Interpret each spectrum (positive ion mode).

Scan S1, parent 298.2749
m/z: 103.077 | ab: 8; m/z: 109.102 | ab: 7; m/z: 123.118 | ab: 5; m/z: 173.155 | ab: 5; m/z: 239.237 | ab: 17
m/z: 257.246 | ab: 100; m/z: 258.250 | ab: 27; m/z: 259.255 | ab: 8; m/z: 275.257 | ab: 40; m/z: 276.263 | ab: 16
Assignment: Ion formula C18H36NO2+; adduct and structure open. (p = 0.95). Retention 1.5 min.
Peak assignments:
257.246: C16H33O2+ (C2H3N lost)
239.237: C16H31O+ (C2H5NO lost)
109.102: C8H13+ (C10H23NO2 lost)

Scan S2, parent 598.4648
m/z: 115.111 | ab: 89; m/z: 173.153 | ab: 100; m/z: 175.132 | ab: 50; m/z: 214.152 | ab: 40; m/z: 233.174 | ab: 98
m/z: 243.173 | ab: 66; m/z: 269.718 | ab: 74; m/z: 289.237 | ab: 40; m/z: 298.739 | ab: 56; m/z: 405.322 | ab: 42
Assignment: Ion formula C32H65NNaO7+; adduct and structure open. Another ion of the same compound would help confirm this. (p = 0.94). Retention 9.4 min.
Peak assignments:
405.322: C22H45O6+ (C10H20NNaO lost)
289.237: C16H33O4+
233.174: C12H25O4+
175.132: C9H19O3+
115.111: C7H15O+

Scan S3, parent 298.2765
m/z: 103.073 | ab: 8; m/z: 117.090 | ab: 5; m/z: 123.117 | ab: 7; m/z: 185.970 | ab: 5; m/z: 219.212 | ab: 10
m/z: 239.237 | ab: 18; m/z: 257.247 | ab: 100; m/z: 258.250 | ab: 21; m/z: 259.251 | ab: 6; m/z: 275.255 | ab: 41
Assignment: Ion formula C18H36NO2+; adduct and structure open. (p = 0.95). Retention 1.7 min.
Peak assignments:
257.247: C16H33O2+ (C2H3N lost)
239.237: C16H31O+ (C2H5NO lost)
219.212: C16H27+ (C2H9NO2 lost)
123.117: C9H15+ (C9H21NO2 lost)
117.090: C6H13O2+ (C12H23N lost)
103.073: C5H11O2+ (C13H25N lost)

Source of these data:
Species: Homo sapiens
Acquired on: maXis
Study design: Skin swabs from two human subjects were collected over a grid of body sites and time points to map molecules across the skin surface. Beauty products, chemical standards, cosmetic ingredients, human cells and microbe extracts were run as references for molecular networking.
Run details: material: skin swab
Project: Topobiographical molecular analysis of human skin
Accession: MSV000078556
